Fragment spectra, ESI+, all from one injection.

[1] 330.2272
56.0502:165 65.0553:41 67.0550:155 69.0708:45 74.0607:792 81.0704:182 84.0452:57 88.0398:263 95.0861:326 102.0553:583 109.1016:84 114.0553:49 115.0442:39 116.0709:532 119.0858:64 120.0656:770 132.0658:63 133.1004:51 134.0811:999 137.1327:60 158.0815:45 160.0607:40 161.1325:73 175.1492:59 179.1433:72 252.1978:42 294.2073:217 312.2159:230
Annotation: Ion C17H32NO5+, likely [M+H]+ of C17H31NO5; structure open. Likely class: Carboxylic acids and derivatives. Confidence 0.95. Collision energy 35.
Assigned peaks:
  56.0502 C3H6N+
  67.0550 C5H7+
  69.0708 C5H9+
  74.0607 C3H8NO+
  81.0704 C6H9+
  84.0452 C4H6NO+
  88.0398 C3H6NO2+
  95.0861 C7H11+
  102.0553 C4H8NO2+
  109.1016 C8H13+
  114.0553 C5H8NO2+
  116.0709 C5H10NO2+
  119.0858 C9H11+
  120.0656 C4H10NO3+
  132.0658 C5H10NO3+ (loss of C12H22O2)
  133.1004 C10H13+ (loss of C7H19NO5)
  134.0811 C5H12NO3+ (loss of C12H20O2)
  137.1327 C10H17+ (loss of C7H15NO5)
  158.0815 C7H12NO3+ (loss of C10H20O2)
  161.1325 C12H17+ (loss of C5H15NO5)
  175.1492 C13H19+ (loss of C4H13NO5)
  179.1433 C12H19O+ (loss of C5H13NO4)
  294.2073 C17H28NO3+ (loss of 2 H2O)

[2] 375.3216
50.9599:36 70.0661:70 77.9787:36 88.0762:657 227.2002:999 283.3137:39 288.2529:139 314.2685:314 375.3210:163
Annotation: Ion C20H43N2O4+, likely [M+H]+ of C20H42N2O4; structure open. Confidence 0.99. Collision energy 35.
Assigned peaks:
  70.0661 C4H8N+
  88.0762 C4H10NO+
  227.2002 C14H27O2+ (loss of C6H16N2O2)
  288.2529 C16H34NO3+ (loss of C4H9NO)
  314.2685 C18H36NO3+ (loss of C2H7NO)
  375.3210 precursor
Candidates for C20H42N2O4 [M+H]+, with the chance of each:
  CCCCCCCCCCCC(=O)OCCN(CCO)CCNCCO (in silico) 0.17
  other 0.83

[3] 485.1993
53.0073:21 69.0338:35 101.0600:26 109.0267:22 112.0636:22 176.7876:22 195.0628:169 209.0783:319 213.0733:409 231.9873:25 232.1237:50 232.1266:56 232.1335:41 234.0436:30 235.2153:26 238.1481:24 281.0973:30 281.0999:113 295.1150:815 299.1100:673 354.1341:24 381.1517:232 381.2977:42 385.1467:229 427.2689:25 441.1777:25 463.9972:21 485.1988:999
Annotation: Ion C21H34NaO11+, likely [M+Na]+ of C21H34O11; structure open. Likely class: Carboxylic acids and derivatives. Confidence 0.97. Collision energy 35.
Assigned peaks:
  69.0338 C4H5O+
  195.0628 C8H12NaO4+
  209.0783 C9H14NaO4+
  213.0733 C8H14NaO5+
  281.0999 C12H18NaO6+
  295.1150 C13H20NaO6+ (loss of C8H14O5)
  299.1100 C12H20NaO7+ (loss of C9H14O4)
  381.1517 C17H26NaO8+ (loss of C4H8O3)
  385.1467 C16H26NaO9+ (loss of C5H8O2)
  485.1988 precursor
Candidates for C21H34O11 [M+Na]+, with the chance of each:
  COC(=O)CC(C)OC(=O)CC(C)OC(=O)CC(C)OC(=O)CC(C)OC(=O)CC(C)O (in silico) 0.23
  other 0.77

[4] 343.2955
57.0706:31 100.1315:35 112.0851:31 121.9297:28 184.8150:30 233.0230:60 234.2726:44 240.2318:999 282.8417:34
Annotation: Composition C19H39N2O3+; not identified further. Likely class: Carboxylic acids and derivatives. Confidence 1.00. Collision energy 35.
Assigned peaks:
  240.2318 C15H30NO+ (loss of C4H9NO2)

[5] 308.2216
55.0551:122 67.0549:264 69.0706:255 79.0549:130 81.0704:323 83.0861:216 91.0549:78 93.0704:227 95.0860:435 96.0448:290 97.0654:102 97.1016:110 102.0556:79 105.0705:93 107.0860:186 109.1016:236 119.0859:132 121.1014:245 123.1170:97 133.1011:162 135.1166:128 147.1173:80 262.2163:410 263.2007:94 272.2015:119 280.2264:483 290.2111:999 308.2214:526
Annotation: Composition C18H30NO3+; not identified further. Confidence 0.98. Collision energy 35.
Assigned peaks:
  55.0551 C4H7+
  67.0549 C5H7+
  69.0706 C5H9+
  79.0549 C6H7+
  81.0704 C6H9+
  83.0861 C6H11+
  91.0549 C7H7+
  93.0704 C7H9+
  95.0860 C7H11+
  96.0448 C5H6NO+
  97.0654 C6H9O+
  97.1016 C7H13+
  102.0556 C4H8NO2+
  105.0705 C8H9+
  107.0860 C8H11+
  109.1016 C8H13+ (loss of C10H17NO3)
  119.0859 C9H11+ (loss of C9H19NO3)
  121.1014 C9H13+ (loss of C9H17NO3)
  123.1170 C9H15+ (loss of C9H15NO3)
  133.1011 C10H13+ (loss of C8H17NO3)
  135.1166 C10H15+ (loss of C8H15NO3)
  147.1173 C11H15+ (loss of C7H15NO3)
  262.2163 C17H28NO+ (loss of CH2O2)
  263.2007 C17H27O2+ (loss of CH3NO)
  272.2015 C18H26NO+ (loss of 2 H2O)
  290.2111 C18H28NO2+ (loss of H2O)
  308.2214 precursor

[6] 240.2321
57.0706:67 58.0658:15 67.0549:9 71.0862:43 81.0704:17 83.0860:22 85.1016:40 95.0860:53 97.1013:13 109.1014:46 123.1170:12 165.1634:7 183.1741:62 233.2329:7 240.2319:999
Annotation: Composition C15H30NO+; not identified further. Confidence 1.00. Collision energy 35.
Assigned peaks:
  57.0706 C4H9+ (loss of C11H21NO)
  58.0658 C3H8N+ (loss of C12H22O)
  67.0549 C5H7+ (loss of C10H23NO)
  71.0862 C5H11+ (loss of C10H19NO)
  81.0704 C6H9+ (loss of C9H21NO)
  83.0860 C6H11+ (loss of C9H19NO)
  85.1016 C6H13+ (loss of C9H17NO)
  95.0860 C7H11+ (loss of C8H19NO)
  97.1013 C7H13+ (loss of C8H17NO)
  109.1014 C8H13+ (loss of C7H17NO)
  123.1170 C9H15+ (loss of C6H15NO)
  165.1634 C12H21+ (loss of C3H9NO)
  183.1741 C12H23O+ (loss of C3H7N)
  240.2319 precursor
Candidates, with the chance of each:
  Lauric isopropanolamide, CCCCCCCCCCCC(=O)NCC(C)O as [M+H-H2O]+ 0.15
  N-cyclopropyldodecanamide, CCCCCCCCCCCC(=O)NC1CC1 as [M+H]+ 0.04
  N-(3-hydroxypropyl)dodecanamide, CCCCCCCCCCCC(=O)NCCCO as [M+H-H2O]+ 0.04
  other 0.77

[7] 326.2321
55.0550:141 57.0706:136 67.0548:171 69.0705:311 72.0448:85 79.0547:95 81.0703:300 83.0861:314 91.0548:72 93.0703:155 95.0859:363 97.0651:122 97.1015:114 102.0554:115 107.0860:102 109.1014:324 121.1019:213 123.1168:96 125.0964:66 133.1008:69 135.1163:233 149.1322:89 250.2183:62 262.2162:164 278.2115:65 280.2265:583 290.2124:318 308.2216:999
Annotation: Composition C18H32NO4+; not identified further. Confidence 0.97. Collision energy 35.
Assigned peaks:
  55.0550 C4H7+
  57.0706 C4H9+
  67.0548 C5H7+
  69.0705 C5H9+
  72.0448 C3H6NO+
  79.0547 C6H7+
  81.0703 C6H9+
  83.0861 C6H11+
  91.0548 C7H7+
  93.0703 C7H9+
  95.0859 C7H11+
  97.0651 C6H9O+
  97.1015 C7H13+
  102.0554 C4H8NO2+
  107.0860 C8H11+
  109.1014 C8H13+
  121.1019 C9H13+
  123.1168 C9H15+
  125.0964 C8H13O+
  133.1008 C10H13+ (loss of C8H19NO4)
  135.1163 C10H15+ (loss of C8H17NO4)
  149.1322 C11H17+ (loss of C7H15NO4)
  262.2162 C17H28NO+ (loss of CH2O2 + H2O)
  278.2115 C17H28NO2+ (loss of CH4O2)
  290.2124 C18H28NO2+ (loss of 2 H2O)
  308.2216 C18H30NO3+ (loss of H2O)

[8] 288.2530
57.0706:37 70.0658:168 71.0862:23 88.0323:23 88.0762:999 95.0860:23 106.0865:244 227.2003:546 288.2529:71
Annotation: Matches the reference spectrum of Lauryl diethanolamide. Formula C16H33NO3, ion [M+H]+, structure CCCCCCCCCCCC(=O)N(CCO)CCO. Chain, branch and double-bond positions are not determined. Class: Lipids and lipid-like molecules / Fatty Acyls. Collision energy 35.
Assigned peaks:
  70.0658 C4H8N+
  71.0862 C5H11+
  88.0762 C4H10NO+
  95.0860 C7H11+ (loss of C9H23NO3)
  106.0865 C4H12NO2+ (loss of C12H22O)
  227.2003 C14H27O2+ (loss of C2H7NO)
  288.2529 precursor
